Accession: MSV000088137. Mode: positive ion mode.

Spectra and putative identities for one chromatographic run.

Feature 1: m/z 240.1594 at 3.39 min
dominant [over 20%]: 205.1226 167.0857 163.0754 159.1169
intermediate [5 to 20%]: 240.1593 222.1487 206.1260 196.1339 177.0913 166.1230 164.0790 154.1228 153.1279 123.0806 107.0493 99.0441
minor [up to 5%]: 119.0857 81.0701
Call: Peaks explained: 205.1226 C13H17O2+, 163.0754 C10H11O2+, 159.1169 C12H15+. The ion is C13H22NO3+. Class: Phenylpropanoic acids.

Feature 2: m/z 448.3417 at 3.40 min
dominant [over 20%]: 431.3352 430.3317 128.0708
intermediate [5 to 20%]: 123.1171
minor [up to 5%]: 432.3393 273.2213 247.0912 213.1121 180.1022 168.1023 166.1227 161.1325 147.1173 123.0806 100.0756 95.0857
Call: Fragments: 430.3317 C27H44NO3+, 128.0708 C6H10NO2+. The ion is C27H46NO4+. Class: Steroids and steroid derivatives.

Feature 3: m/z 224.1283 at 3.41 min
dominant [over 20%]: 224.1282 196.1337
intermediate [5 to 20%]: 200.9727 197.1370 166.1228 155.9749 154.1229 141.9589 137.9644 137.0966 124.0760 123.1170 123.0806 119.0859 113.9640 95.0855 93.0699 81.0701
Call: Fragments: 196.1337 C11H18NO2+, 124.0760 C7H10NO+, 123.1170 C9H15+, 93.0699 C7H9+. The ion is C12H18NO3+.

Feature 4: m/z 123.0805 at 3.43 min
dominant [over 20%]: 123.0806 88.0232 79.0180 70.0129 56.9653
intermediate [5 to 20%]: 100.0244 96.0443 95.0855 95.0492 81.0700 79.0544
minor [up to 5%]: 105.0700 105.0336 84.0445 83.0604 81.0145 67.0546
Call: Peaks explained: 95.0855 C7H11+, 81.0700 C6H9+, 79.0544 C6H7+, 79.0180 C5H3O+. Likely formula C8H10O ([M+H]+, ion C8H11O+).

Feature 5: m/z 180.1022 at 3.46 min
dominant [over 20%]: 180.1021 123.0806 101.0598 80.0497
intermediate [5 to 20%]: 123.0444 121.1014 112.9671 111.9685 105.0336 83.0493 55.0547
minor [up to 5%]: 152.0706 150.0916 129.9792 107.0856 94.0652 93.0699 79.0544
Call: Assigned ions: 123.0806 C8H11O+, 101.0598 C5H9O2+, 80.0497 C5H6N+. The ion is C10H14NO2+.
Chance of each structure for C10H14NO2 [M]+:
- carboxybutylpyridinium, O=C(O)CCCC[n+]1ccccc1: 15%
- something else: 85%

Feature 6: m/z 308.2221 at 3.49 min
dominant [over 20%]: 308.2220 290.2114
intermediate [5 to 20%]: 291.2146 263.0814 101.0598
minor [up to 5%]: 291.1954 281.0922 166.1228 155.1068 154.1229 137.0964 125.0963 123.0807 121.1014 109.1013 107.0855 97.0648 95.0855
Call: Peaks explained: 290.2114 C18H28NO2+, 101.0598 C5H9O2+. The ion is C18H30NO3+.

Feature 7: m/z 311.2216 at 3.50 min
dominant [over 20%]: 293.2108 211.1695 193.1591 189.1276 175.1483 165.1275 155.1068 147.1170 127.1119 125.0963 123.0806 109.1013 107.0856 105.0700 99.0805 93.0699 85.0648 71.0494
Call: Fragments: 211.1695 C13H23O2+, 193.1591 C13H21O+, 107.0856 C8H11+. The ion is C18H31O4+.

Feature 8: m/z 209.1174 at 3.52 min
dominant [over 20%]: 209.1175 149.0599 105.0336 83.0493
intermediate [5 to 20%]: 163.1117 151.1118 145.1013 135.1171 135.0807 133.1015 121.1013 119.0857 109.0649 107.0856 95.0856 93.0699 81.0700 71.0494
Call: Assigned ions: 149.0599 C9H9O2+, 83.0493 C5H7O+. The ion is C12H17O3+.

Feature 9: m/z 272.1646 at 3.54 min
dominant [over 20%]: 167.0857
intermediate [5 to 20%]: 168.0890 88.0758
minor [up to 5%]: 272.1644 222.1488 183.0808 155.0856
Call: Neutral formula C17H21NO2 ([M+H]+); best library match Diphenhydramine-N-oxide, SMILES C[N+](C)([O-])CCOC(c1ccccc1)c1ccccc1.

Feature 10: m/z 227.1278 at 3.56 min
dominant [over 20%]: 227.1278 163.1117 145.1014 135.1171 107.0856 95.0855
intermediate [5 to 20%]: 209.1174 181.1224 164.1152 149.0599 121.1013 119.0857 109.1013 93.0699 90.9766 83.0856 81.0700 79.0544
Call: Assigned ions: 163.1117 C11H15O+, 145.1014 C11H13+, 135.1171 C10H15+, 107.0856 C8H11+, 95.0855 C7H11+, 93.0699 C7H9+. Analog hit: Dodecanedioic acid | O=C(O)CCCCCCCCCCC(=O)O | [M+H]+ | delta -4.0313 | -H4. Ion C12H19O4+, neutral C12H18O4. The scaffold is a hypothesis.

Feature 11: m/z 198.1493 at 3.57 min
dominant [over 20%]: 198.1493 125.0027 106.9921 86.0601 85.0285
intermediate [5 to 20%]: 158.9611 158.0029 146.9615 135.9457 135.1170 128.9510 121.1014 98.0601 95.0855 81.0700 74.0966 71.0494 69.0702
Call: Main product ions: 95.0855 C7H11+, 86.0601 C4H8NO+, 85.0285 C4H5O2+, 71.0494 C4H7O+. The ion is C11H20NO2+.

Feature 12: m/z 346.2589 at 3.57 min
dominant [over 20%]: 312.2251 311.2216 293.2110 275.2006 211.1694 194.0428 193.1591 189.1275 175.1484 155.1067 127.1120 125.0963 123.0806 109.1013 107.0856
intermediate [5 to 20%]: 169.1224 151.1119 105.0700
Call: Fragments: 311.2216 C18H31O4+, 293.2110 C18H29O3+, 275.2006 C18H27O2+, 211.1694 C13H23O2+. Likely formula C18H32O5 ([M+NH4]+, ion C18H36NO5+).

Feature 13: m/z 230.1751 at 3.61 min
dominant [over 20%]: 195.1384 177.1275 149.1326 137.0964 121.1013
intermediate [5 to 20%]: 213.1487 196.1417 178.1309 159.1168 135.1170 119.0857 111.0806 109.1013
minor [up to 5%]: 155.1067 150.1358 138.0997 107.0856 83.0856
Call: Fragments: 195.1384 C12H19O2+, 177.1275 C12H17O+, 137.0964 C9H13O+, 121.1013 C9H13+. Likely formula C12H20O3 ([M+NH4]+, ion C12H24NO3+). Class: Lactones.

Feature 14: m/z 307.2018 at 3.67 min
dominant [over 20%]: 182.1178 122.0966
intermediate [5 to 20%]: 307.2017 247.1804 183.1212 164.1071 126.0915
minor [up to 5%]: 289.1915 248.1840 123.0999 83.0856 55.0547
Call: Main product ions: 182.1178 C10H16NO2+, 122.0966 C8H12N+. Tentative composition C17H27N2O3+.

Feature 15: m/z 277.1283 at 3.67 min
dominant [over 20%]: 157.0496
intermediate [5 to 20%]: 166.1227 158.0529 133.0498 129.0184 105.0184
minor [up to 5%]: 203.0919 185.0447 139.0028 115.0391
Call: Peaks explained: 157.0496 C7H9O4+, 133.0498 C5H9O4+, 129.0184 C5H5O4+. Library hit: Triethyl citrate; C12H20O7; [M+H]+; CCOC(=O)CC(O)(CC(=O)OCC)C(=O)OCC. Class: Organic acids and derivatives > Carboxylic acids and derivatives.

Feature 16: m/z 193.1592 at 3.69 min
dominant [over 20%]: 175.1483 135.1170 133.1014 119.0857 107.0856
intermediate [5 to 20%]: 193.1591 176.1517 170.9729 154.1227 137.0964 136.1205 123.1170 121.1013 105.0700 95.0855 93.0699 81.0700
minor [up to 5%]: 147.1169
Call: Peaks explained: 175.1483 C13H19+, 135.1170 C10H15+. Likely formula C13H20O ([M+H]+, ion C13H21O+).
Chance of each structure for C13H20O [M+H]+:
- Ionone, CC(=O)C=CC1C(C)=CCCC1(C)C: 10%
- 1-(3-methyl-6-prop-1-en-2-ylcyclohex-2-en-1-yl)propan-2-one, C=C(C)C1CCC(C)=CC1CC(C)=O: 5%
- pseudoionone, CC(=O)C=CC=C(C)CCC=C(C)C: 4%
- something else: 81%

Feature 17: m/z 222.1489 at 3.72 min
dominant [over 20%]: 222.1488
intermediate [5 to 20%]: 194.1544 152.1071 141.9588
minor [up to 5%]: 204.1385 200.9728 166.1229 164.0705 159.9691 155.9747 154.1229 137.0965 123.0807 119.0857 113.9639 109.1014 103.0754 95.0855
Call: Peaks explained: 194.1544 C12H20NO+, 152.1071 C9H14NO+, 109.1014 C8H13+. The ion is C13H20NO2+.

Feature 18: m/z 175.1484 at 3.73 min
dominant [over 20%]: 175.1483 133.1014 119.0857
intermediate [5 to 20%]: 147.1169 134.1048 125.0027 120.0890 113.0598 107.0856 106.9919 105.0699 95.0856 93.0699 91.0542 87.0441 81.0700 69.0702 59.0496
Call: Assigned ions: 147.1169 C11H15+, 133.1014 C10H13+, 119.0857 C9H11+, 105.0699 C8H9+, 95.0856 C7H11+, 81.0700 C6H9+. The ion is C13H19+.

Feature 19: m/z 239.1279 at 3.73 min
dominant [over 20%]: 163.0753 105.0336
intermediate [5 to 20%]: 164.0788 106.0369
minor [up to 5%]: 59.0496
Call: Main product ions: 163.0753 C10H11O2+, 105.0336 C7H5O+. Likely formula C13H18O4 ([M+H]+, ion C13H19O4+). Class: Benzene and substituted derivatives.
Chance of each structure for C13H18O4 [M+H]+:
- 1-(2-hydroxypropoxy)propan-2-yl benzoate, CC(O)COCC(C)OC(=O)c1ccccc1: 30%
- 3-(3-hydroxypropoxy)propyl benzoate, O=C(OCCCOCCCO)c1ccccc1: 12%
- 2-(2-hydroxypropoxy)propyl benzoate, CC(O)COC(C)COC(=O)c1ccccc1: 6%
- 1-(1-hydroxypropan-2-yloxy)propan-2-yl benzoate, CC(CO)OCC(C)OC(=O)c1ccccc1: 6%
- 2-(1-hydroxypropan-2-yloxy)propyl benzoate, CC(CO)OC(C)COC(=O)c1ccccc1: 3%
- something else: 43%

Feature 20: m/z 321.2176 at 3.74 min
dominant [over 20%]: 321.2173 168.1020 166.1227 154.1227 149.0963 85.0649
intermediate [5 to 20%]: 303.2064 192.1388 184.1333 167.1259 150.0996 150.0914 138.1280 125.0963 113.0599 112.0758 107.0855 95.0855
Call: Peaks explained: 168.1020 C9H14NO2+, 166.1227 C10H16NO+, 149.0963 C10H13O+. Likely formula C18H28N2O3 ([M+H]+, ion C18H29N2O3+).

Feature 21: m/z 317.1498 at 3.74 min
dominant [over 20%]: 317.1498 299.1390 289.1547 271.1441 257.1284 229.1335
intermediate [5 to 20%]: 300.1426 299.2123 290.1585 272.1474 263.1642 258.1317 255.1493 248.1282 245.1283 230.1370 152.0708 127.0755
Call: Peaks explained: 289.1547 C16H21N2O3+, 229.1335 C14H17N2O+. The ion is C17H21N2O4+. Class: Tetrapyrroles and derivatives.

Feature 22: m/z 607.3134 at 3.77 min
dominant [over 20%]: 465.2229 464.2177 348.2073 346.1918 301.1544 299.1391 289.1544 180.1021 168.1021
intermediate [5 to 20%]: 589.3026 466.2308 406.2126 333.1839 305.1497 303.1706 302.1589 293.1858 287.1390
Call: Fragments: 464.2177 C26H30N3O5+, 299.1391 C17H19N2O3+, 180.1021 C10H14NO2+. Likely formula C33H42N4O7 ([M+H]+, ion C33H43N4O7+). Class: Tetrapyrroles and derivatives.

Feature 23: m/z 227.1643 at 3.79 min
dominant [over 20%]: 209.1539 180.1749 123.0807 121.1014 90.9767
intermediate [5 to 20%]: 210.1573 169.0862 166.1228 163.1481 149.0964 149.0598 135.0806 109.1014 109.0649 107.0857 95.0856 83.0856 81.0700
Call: Fragments: 209.1539 C13H21O2+, 123.0807 C8H11O+, 121.1014 C9H13+. Likely formula C13H22O3 ([M+H]+, ion C13H23O3+).

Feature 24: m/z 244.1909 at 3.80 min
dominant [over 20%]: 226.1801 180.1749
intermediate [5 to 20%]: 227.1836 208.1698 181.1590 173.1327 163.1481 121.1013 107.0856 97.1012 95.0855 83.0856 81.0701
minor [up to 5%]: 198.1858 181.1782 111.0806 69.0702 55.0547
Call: Main product ions: 226.1801 C13H24NO2+, 180.1749 C12H22N+, 163.1481 C12H19+. Likely formula C13H25NO3 ([M+H]+, ion C13H26NO3+). Class: Fatty Acyls.
Chance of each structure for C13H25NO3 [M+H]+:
- 13-amino-13-oxotridecanoic acid, NC(=O)CCCCCCCCCCCC(=O)O (in silico): 21%
- something else: 79%

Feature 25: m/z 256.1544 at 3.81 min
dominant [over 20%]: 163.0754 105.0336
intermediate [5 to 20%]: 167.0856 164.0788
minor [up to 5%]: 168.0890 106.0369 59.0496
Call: Peaks explained: 167.0856 C13H11+, 163.0754 C10H11O2+, 105.0336 C7H5O+, 59.0496 C3H7O+. The ion is C13H22NO4+. Class: Benzene and substituted derivatives.

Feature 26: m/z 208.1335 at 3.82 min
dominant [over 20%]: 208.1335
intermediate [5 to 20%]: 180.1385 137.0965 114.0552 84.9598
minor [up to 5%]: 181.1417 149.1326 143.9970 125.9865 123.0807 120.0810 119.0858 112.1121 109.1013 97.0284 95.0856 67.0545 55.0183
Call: Peaks explained: 180.1385 C11H18NO+, 137.0965 C9H13O+. The ion is C12H18NO2+.

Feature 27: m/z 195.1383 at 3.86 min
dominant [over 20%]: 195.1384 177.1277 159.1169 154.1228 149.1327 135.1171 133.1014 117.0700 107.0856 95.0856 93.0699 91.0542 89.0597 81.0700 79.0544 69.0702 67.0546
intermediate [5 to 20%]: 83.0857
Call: Assigned ions: 93.0699 C7H9+, 81.0700 C6H9+. The ion is C12H19O2+.

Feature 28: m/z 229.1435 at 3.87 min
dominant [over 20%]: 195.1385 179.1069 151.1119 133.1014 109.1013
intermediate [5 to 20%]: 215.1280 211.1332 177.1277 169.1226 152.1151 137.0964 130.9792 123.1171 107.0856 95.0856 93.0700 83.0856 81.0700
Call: Likely formula C12H20O4 ([M+H]+, ion C12H21O4+).

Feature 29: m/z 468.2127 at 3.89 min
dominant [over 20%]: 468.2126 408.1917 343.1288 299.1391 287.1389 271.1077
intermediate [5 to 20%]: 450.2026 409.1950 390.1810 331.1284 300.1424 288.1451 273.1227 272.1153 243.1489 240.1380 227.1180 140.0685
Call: Peaks explained: 408.1917 C23H26N3O4+, 287.1389 C16H19N2O3+. Likely formula C25H29N3O6 ([M+H]+, ion C25H30N3O6+). Class: Tetrapyrroles and derivatives.
Chance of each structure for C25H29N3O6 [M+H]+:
- CCC1=C(C)C(=Cc2[nH]c(C=C3NC(=O)C(C)=C3CCC(=O)O)c(CCC(=O)O)c2C)NC1=O (in silico): 10%
- CCC1=C(C)C(=O)NC1=Cc1[nH]c(C=C2NC(=O)C(C)=C2CCC(=O)O)c(CCC(=O)O)c1C (in silico): 3%
- something else: 87%
